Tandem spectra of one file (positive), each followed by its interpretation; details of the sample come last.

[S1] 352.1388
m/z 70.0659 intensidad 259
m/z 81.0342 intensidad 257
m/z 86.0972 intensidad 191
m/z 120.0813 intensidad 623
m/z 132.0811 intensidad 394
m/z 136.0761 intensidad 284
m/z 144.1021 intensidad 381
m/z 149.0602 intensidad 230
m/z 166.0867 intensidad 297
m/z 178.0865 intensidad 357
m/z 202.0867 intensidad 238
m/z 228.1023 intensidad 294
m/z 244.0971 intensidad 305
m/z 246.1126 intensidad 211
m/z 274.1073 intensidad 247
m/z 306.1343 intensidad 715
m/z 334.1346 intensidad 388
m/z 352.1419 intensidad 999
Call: The ion is C17H22NO7+. Class: Carboxylic acids and derivatives. Eluted at 6.7 min.
Annotated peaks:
- 70.0659 C4H8N+
- 81.0342 C5H5O+
- 86.0972 C5H12N+
- 120.0813 C8H10N+
- 132.0811 C9H10N+
- 136.0761 C8H10NO+
- 144.1021 C7H14NO2+
- 149.0602 C9H9O2+
- 166.0867 C9H12NO2+
- 178.0865 C10H12NO2+
- 202.0867 C12H12NO2+
- 228.1023 C14H14NO2+
- 244.0971 C14H14NO3+
- 246.1126 C14H16NO3+
- 306.1343 C16H20NO5+ (loss of CH2O2)
- 352.1419 C17H22NO7+ (precursor)

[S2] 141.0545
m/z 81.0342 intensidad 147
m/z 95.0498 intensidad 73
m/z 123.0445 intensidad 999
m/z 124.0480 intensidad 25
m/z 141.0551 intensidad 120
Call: C7H9O3+; most likely C7H8O3 as [M+H]+. No structure assigned. Eluted at 6.7 min.
Annotated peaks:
- 81.0342 C5H5O+ (loss of C2H4O2)
- 95.0498 C6H7O+ (loss of CH2O2)
- 123.0445 C7H7O2+ (loss of H2O)
- 141.0551 C7H9O3+ (precursor)

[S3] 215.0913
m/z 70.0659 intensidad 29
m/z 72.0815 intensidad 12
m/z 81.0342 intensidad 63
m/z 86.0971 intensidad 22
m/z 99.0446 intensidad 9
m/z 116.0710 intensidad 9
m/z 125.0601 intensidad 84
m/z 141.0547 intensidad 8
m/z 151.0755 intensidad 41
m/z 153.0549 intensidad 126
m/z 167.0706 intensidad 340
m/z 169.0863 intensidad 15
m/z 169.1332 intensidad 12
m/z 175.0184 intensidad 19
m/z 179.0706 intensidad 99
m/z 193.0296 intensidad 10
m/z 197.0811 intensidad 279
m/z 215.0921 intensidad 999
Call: C10H15O5+; most likely C10H14O5 as [M+H]+. No structure assigned. Eluted at 6.7 min.
Annotated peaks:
- 81.0342 C5H5O+
- 125.0601 C7H9O2+ (loss of C3H6O3)
- 151.0755 C9H11O2+ (loss of CH2O2 + H2O)
- 153.0549 C8H9O3+ (loss of C2H6O2)
- 167.0706 C9H11O3+ (loss of CH4O2)
- 169.0863 C9H13O3+ (loss of CH2O2)
- 179.0706 C10H11O3+ (loss of 2 H2O)
- 197.0811 C10H13O4+ (loss of H2O)
- 215.0921 C10H15O5+ (precursor)

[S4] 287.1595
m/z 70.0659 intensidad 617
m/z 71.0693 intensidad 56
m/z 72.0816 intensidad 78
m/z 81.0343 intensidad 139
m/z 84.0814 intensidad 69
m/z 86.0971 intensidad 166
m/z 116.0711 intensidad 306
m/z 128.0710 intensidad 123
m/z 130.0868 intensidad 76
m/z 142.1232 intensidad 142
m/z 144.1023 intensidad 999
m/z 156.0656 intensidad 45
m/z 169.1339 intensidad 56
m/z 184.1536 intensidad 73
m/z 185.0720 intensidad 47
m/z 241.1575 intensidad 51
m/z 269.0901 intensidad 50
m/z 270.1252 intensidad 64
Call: C13H23N2O5+; most likely C13H22N2O5 as [M+H]+. No structure assigned. Class: Carboxylic acids and derivatives. Eluted at 6.7 min.
Annotated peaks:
- 70.0659 C4H8N+
- 72.0816 C4H10N+
- 81.0343 C5H5O+
- 84.0814 C5H10N+
- 86.0971 C5H12N+
- 116.0711 C5H10NO2+
- 128.0710 C6H10NO2+
- 130.0868 C6H12NO2+
- 142.1232 C8H16NO+
- 144.1023 C7H14NO2+
- 156.0656 C7H10NO3+
- 169.1339 C9H17N2O+
- 185.0720 C11H9N2O+

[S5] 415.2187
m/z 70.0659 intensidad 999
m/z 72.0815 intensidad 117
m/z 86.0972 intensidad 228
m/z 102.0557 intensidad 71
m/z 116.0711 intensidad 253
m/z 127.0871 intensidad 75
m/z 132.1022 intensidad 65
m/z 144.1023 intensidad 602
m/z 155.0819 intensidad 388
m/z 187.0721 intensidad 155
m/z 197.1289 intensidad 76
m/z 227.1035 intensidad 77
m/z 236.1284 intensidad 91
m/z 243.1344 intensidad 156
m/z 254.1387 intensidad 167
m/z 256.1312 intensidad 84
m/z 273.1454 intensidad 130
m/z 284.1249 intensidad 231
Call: C18H31N4O7+; most likely C18H30N4O7 as [M+H]+. No structure assigned. Eluted at 6.7 min.
Annotated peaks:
- 70.0659 C4H8N+
- 72.0815 C4H10N+
- 86.0972 C5H12N+
- 102.0557 C4H8NO2+
- 116.0711 C5H10NO2+
- 127.0871 C6H11N2O+
- 132.1022 C6H14NO2+
- 144.1023 C7H14NO2+
- 155.0819 C7H11N2O2+
- 187.0721 C7H11N2O4+
- 197.1289 C10H17N2O2+
- 227.1035 C10H15N2O4+
- 236.1284 C13H18NO3+
- 243.1344 C11H19N2O4+
- 254.1387 C11H18N4O3+•
- 256.1312 C11H18N3O4+
- 273.1454 C12H21N2O5+
- 284.1249 C12H18N3O5+

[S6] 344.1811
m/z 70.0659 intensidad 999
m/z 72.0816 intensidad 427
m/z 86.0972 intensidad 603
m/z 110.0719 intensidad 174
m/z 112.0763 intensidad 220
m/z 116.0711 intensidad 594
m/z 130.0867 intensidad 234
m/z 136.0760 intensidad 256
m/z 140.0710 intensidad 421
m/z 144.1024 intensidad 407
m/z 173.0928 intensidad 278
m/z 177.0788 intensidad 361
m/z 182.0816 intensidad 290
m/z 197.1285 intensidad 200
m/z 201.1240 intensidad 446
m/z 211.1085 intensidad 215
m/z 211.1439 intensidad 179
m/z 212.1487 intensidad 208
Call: Ion formula probably C15H26N3O6+. Eluted at 6.7 min.
Annotated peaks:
- 70.0659 C4H8N+
- 72.0816 C4H10N+
- 86.0972 C5H12N+
- 110.0719 C5H8N3+
- 112.0763 C6H10NO+
- 116.0711 C5H10NO2+
- 130.0867 C6H12NO2+
- 136.0760 C8H10NO+
- 140.0710 C7H10NO2+
- 144.1024 C7H14NO2+
- 173.0928 C7H13N2O3+
- 177.0788 C10H11NO2+•
- 182.0816 C9H12NO3+
- 197.1285 C10H17N2O2+
- 201.1240 C9H17N2O3+
- 211.1085 C10H15N2O3+
Structure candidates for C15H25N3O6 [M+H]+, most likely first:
- Glu-Val-Pro, CC(C)C(NC(=O)C(N)CCC(=O)O)C(=O)N1CCCC1C(=O)O (0.15)
- Asp-Leu-Pro, CC(C)CC(NC(=O)C(N)CC(=O)O)C(=O)N1CCCC1C(=O)O (0.07)
- Leu-Asp-Pro, CC(C)CC(N)C(=O)NC(CC(=O)O)C(=O)N1CCCC1C(=O)O (0.07)
- Asp-Ile-Pro, CCC(C)C(NC(=O)C(N)CC(=O)O)C(=O)N1CCCC1C(=O)O (0.07)
- Val-Glu-Pro, CC(C)C(N)C(=O)NC(CCC(=O)O)C(=O)N1CCCC1C(=O)O (0.04)
- none of these (0.60)

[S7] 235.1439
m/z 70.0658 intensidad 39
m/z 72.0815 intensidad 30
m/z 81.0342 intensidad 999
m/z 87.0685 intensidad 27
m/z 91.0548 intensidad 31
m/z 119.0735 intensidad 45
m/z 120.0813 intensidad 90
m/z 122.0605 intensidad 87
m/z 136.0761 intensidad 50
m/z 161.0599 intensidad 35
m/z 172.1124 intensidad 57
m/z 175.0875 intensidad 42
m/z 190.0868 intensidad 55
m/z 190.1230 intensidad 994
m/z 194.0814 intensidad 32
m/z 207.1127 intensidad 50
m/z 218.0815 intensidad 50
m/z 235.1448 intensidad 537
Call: The ion is C13H19N2O2+. Eluted at 6.7 min.
Annotated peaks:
- 81.0342 C5H5O+
- 120.0813 C8H10N+
- 122.0605 C7H8NO+
- 136.0761 C8H10NO+ (loss of C5H9NO)
- 172.1124 C12H14N+ (loss of CH5NO2)
- 175.0875 C10H11N2O+ (loss of C3H8O)
- 190.0868 C11H12NO2+ (loss of C2H7N)
- 190.1230 C12H16NO+ (loss of CH3NO)
- 207.1127 C11H15N2O2+ (loss of C2H4)
- 235.1448 C13H19N2O2+ (precursor)

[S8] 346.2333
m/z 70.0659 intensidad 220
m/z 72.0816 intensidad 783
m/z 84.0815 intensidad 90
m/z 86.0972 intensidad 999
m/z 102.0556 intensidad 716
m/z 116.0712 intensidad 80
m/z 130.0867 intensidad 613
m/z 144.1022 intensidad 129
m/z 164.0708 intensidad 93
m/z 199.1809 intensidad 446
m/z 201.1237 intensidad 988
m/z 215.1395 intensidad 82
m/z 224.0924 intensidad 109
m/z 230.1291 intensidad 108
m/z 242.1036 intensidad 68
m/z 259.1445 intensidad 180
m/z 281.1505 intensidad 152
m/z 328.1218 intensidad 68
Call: C16H32N3O5+; most likely C16H31N3O5 as [M+H]+. No structure assigned. Eluted at 6.7 min.
Annotated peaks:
- 70.0659 C4H8N+
- 72.0816 C4H10N+
- 84.0815 C5H10N+
- 86.0972 C5H12N+
- 102.0556 C4H8NO2+
- 116.0712 C5H10NO2+
- 130.0867 C6H12NO2+
- 144.1022 C7H14NO2+
- 164.0708 C9H10NO2+
- 199.1809 C11H23N2O+
- 201.1237 C9H17N2O3+
- 215.1395 C10H19N2O3+
- 230.1291 C13H16N3O+

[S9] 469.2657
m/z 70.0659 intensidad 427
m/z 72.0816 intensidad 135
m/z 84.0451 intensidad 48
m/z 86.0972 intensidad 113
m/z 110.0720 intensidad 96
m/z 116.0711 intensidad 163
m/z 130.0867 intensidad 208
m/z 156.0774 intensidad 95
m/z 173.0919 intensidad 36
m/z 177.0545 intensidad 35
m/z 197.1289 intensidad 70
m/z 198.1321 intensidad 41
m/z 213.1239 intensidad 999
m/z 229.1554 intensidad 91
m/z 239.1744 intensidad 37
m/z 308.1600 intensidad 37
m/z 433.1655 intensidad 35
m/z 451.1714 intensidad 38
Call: C22H37N4O7+; most likely C22H36N4O7 as [M+H]+. No structure assigned. Class: Polypeptides. Eluted at 6.7 min.
Annotated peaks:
- 70.0659 C4H8N+
- 72.0816 C4H10N+
- 84.0451 C4H6NO+
- 86.0972 C5H12N+
- 110.0720 C5H8N3+
- 116.0711 C5H10NO2+
- 130.0867 C6H12NO2+
- 156.0774 C6H10N3O2+
- 197.1289 C10H17N2O2+
- 213.1239 C10H17N2O3+
- 229.1554 C11H21N2O3+

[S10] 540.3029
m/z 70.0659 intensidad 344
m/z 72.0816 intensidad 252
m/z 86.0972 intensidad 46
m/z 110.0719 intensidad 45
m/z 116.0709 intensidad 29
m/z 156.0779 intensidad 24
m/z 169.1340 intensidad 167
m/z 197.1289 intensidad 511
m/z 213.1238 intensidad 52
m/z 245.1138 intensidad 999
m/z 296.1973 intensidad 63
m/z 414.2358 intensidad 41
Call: C25H42N5O8+; most likely C25H41N5O8 as [M+H]+. No structure assigned. Eluted at 6.7 min.
Annotated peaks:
- 70.0659 C4H8N+
- 72.0816 C4H10N+
- 86.0972 C5H12N+
- 110.0719 C5H8N3+
- 169.1340 C9H17N2O+
- 197.1289 C10H17N2O2+
- 213.1238 C10H17N2O3+
- 245.1138 C10H17N2O5+
- 296.1973 C15H26N3O3+
- 414.2358 C18H32N5O6+
Structure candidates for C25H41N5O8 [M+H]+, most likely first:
- CC(C)C(N)C(=O)N1CCCC1C(=O)NC(C(=O)N1CCCC1C(=O)NC(CCC(=O)O)C(=O)O)C(C)C (in silico) (0.17)
- none of these (0.83)

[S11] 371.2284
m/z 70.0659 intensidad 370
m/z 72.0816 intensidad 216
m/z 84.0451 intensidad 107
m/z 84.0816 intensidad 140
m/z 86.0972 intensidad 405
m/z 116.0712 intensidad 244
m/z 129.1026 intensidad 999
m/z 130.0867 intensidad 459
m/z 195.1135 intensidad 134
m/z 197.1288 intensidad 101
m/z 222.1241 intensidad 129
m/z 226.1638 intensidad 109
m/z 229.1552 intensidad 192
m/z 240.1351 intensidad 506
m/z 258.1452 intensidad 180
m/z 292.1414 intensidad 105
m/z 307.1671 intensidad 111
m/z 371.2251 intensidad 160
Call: C17H31N4O5+; most likely C17H30N4O5 as [M+H]+. No structure assigned. Eluted at 6.7 min.
Annotated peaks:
- 70.0659 C4H8N+
- 72.0816 C4H10N+
- 84.0451 C4H6NO+
- 84.0816 C5H10N+
- 86.0972 C5H12N+
- 116.0712 C5H10NO2+
- 129.1026 C6H13N2O+
- 130.0867 C6H12NO2+
- 195.1135 C10H15N2O2+
- 197.1288 C10H17N2O2+
- 222.1241 C11H16N3O2+
- 229.1552 C11H21N2O3+
- 240.1351 C11H18N3O3+
- 258.1452 C11H20N3O4+
- 307.1671 C16H23N2O4+ (loss of CH8N2O)

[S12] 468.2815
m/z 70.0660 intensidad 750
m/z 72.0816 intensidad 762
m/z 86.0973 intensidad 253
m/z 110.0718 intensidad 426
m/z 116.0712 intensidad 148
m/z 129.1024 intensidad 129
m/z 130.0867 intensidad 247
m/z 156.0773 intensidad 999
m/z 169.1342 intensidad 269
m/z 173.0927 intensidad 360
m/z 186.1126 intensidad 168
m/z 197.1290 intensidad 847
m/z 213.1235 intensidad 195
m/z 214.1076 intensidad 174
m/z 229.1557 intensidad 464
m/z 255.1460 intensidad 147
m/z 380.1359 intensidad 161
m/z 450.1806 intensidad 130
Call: The ion is C22H38N5O6+. This ion alone may not settle the call. Eluted at 6.7 min.
Annotated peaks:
- 70.0660 C4H8N+
- 72.0816 C4H10N+
- 86.0973 C5H12N+
- 110.0718 C5H8N3+
- 116.0712 C5H10NO2+
- 129.1024 C6H13N2O+
- 130.0867 C6H12NO2+
- 156.0773 C6H10N3O2+
- 169.1342 C9H17N2O+
- 173.0927 C7H13N2O3+
- 186.1126 C9H16NO3+
- 197.1290 C10H17N2O2+
- 213.1235 C10H17N2O3+
- 214.1076 C10H16NO4+
- 229.1557 C11H21N2O3+
- 255.1460 C11H19N4O3+

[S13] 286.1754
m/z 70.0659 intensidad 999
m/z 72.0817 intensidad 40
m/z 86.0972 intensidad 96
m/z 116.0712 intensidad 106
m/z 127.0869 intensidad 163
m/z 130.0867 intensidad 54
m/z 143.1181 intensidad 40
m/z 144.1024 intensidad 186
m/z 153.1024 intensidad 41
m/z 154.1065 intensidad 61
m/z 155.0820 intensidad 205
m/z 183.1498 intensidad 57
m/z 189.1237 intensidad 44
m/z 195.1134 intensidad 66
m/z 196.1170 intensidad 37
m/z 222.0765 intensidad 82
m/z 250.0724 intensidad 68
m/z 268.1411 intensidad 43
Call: C13H24N3O4+; most likely C13H23N3O4 as [M+H]+. No structure assigned. Eluted at 6.7 min.
Annotated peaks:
- 70.0659 C4H8N+
- 86.0972 C5H12N+
- 116.0712 C5H10NO2+
- 127.0869 C6H11N2O+
- 130.0867 C6H12NO2+
- 143.1181 C7H15N2O+
- 144.1024 C7H14NO2+
- 153.1024 C8H13N2O+
- 155.0820 C7H11N2O2+
- 183.1498 C10H19N2O+
- 189.1237 C8H17N2O3+ (loss of C5H7NO)
- 195.1134 C10H15N2O2+ (loss of C3H9NO2)
Structure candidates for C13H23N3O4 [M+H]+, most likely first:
- Gly-Pro-Ile, CCC(C)C(NC(=O)C1CCCN1C(=O)CN)C(=O)O (0.15)
- Gly-Pro-Leu, CC(C)CC(NC(=O)C1CCCN1C(=O)CN)C(=O)O (0.10)
- none of these (0.75)

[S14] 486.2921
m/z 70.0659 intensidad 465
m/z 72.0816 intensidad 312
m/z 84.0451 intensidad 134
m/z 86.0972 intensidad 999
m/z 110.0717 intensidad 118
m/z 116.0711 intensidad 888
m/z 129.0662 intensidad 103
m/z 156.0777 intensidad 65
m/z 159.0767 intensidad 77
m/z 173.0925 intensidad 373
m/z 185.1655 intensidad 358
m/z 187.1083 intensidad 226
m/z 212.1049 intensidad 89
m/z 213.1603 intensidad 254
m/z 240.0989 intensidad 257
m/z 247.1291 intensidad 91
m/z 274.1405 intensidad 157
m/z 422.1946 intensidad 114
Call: C22H40N5O7+; most likely C22H39N5O7 as [M+H]+. No structure assigned. Eluted at 6.7 min.
Annotated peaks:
- 70.0659 C4H8N+
- 72.0816 C4H10N+
- 84.0451 C4H6NO+
- 86.0972 C5H12N+
- 110.0717 C5H8N3+
- 116.0711 C5H10NO2+
- 129.0662 C5H9N2O2+
- 156.0777 C6H10N3O2+
- 159.0767 C6H11N2O3+
- 173.0925 C7H13N2O3+
- 185.1655 C10H21N2O+
- 187.1083 C8H15N2O3+
- 213.1603 C11H21N2O2+
- 240.0989 C10H14N3O4+
- 247.1291 C10H19N2O5+
- 274.1405 C11H20N3O5+

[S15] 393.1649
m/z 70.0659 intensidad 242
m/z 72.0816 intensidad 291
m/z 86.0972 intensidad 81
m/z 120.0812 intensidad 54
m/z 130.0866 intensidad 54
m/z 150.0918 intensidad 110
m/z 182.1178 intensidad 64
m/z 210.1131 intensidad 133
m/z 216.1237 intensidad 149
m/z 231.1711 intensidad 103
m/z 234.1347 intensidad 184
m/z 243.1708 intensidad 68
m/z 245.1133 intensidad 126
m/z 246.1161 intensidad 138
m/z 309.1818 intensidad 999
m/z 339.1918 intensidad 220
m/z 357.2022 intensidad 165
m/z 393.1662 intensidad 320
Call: The ion is C19H25N2O7+. This ion alone may not settle the call. Eluted at 6.7 min.
Annotated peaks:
- 70.0659 C4H8N+
- 72.0816 C4H10N+
- 86.0972 C5H12N+
- 120.0812 C8H10N+
- 130.0866 C6H12NO2+
- 150.0918 C9H12NO+
- 182.1178 C10H16NO2+
- 210.1131 C11H16NO3+
- 216.1237 C10H18NO4+
- 234.1347 C10H20NO5+
- 245.1133 C10H17N2O5+
- 246.1161 C17H14N2+•
- 309.1818 C16H25N2O4+ (loss of C3O3)
- 393.1662 C19H25N2O7+ (precursor)

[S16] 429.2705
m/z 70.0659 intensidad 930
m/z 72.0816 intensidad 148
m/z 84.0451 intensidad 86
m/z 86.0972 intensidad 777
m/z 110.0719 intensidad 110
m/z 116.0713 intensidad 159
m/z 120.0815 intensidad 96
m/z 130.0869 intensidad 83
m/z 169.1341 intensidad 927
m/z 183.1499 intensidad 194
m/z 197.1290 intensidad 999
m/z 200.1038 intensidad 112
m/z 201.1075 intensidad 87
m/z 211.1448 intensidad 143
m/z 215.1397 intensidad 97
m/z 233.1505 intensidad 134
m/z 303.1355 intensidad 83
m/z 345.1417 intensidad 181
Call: The ion is C20H37N4O6+. Eluted at 6.8 min.
Annotated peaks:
- 70.0659 C4H8N+
- 72.0816 C4H10N+
- 84.0451 C4H6NO+
- 86.0972 C5H12N+
- 110.0719 C5H8N3+
- 116.0713 C5H10NO2+
- 120.0815 C8H10N+
- 130.0869 C6H12NO2+
- 169.1341 C9H17N2O+
- 183.1499 C10H19N2O+
- 197.1290 C10H17N2O2+
- 200.1038 C8H14N3O3+
- 211.1448 C11H19N2O2+
- 215.1397 C10H19N2O3+
- 233.1505 C10H21N2O4+

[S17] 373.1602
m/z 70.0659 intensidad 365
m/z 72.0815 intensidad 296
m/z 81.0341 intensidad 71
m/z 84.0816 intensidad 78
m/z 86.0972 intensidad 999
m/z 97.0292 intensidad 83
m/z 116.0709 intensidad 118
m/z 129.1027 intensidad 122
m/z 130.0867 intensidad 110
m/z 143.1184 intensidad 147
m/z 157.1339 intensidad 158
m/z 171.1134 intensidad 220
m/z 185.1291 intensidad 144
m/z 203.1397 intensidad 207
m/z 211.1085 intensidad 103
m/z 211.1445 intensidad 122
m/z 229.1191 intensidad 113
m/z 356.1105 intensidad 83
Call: Ion formula probably C16H25N2O8+. This ion alone may not settle the call. Eluted at 6.8 min.
Annotated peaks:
- 70.0659 C4H8N+
- 72.0815 C4H10N+
- 81.0341 C5H5O+
- 84.0816 C5H10N+
- 86.0972 C5H12N+
- 97.0292 C5H5O2+
- 116.0709 C5H10NO2+
- 129.1027 C6H13N2O+
- 130.0867 C6H12NO2+
- 143.1184 C7H15N2O+
- 157.1339 C8H17N2O+
- 171.1134 C8H15N2O2+
- 185.1291 C9H17N2O2+
- 203.1397 C9H19N2O3+
- 211.1085 C10H15N2O3+
- 211.1445 C11H19N2O2+
- 229.1191 C10H17N2O4+

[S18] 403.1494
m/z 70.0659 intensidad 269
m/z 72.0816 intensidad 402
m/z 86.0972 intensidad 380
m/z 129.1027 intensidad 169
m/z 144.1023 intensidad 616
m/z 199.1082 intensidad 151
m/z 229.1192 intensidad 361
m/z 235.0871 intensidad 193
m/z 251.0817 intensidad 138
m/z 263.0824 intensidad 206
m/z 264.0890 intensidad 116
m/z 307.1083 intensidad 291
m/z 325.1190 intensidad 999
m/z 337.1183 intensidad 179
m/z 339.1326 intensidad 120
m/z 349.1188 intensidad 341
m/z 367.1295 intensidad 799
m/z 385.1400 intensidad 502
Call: C20H23N2O7+; most likely C20H22N2O7 as [M+H]+. No structure assigned. Eluted at 6.8 min.
Annotated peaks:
- 70.0659 C4H8N+
- 72.0816 C4H10N+
- 86.0972 C5H12N+
- 129.1027 C6H13N2O+
- 144.1023 C7H14NO2+
- 199.1082 C9H15N2O3+
- 229.1192 C10H17N2O4+
- 235.0871 C15H11N2O+
- 251.0817 C15H11N2O2+
- 307.1083 C18H15N2O3+ (loss of C2H8O4)
- 325.1190 C18H17N2O4+ (loss of C2H6O3)
- 339.1326 C16H21NO7+•
- 349.1188 C20H17N2O4+ (loss of 3 H2O)
- 367.1295 C20H19N2O5+ (loss of 2 H2O)
- 385.1400 C20H21N2O6+ (loss of H2O)

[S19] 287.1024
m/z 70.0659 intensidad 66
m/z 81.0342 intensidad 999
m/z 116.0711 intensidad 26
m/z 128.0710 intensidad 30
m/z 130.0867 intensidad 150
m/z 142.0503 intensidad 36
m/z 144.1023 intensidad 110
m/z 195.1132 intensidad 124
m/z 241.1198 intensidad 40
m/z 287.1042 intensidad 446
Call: Ion formula probably C15H15N2O4+. Eluted at 6.8 min.
Annotated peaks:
- 70.0659 C4H8N+
- 81.0342 C5H5O+
- 287.1042 C15H15N2O4+ (precursor)

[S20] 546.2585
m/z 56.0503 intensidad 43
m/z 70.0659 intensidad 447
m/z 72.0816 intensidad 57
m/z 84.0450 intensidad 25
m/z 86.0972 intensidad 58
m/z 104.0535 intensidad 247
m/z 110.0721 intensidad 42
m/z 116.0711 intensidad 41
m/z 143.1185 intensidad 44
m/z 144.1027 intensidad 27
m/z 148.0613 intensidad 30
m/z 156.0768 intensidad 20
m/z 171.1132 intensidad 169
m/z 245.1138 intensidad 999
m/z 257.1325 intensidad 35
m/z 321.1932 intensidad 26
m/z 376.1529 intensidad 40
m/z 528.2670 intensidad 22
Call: C23H40N5O8S+; most likely C23H39N5O8S as [M+H]+. No structure assigned. Eluted at 6.8 min.
Annotated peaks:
- 56.0503 C3H6N+
- 70.0659 C4H8N+
- 72.0816 C4H10N+
- 86.0972 C5H12N+
- 104.0535 C4H10NS+
- 110.0721 C5H8N3+
- 116.0711 C5H10NO2+
- 143.1185 C7H15N2O+
- 171.1132 C8H15N2O2+
- 245.1138 C10H17N2O5+

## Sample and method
Source given for the study: cereal vinegar sediment (food)
Instrument: Q Exactive HF-X
Sample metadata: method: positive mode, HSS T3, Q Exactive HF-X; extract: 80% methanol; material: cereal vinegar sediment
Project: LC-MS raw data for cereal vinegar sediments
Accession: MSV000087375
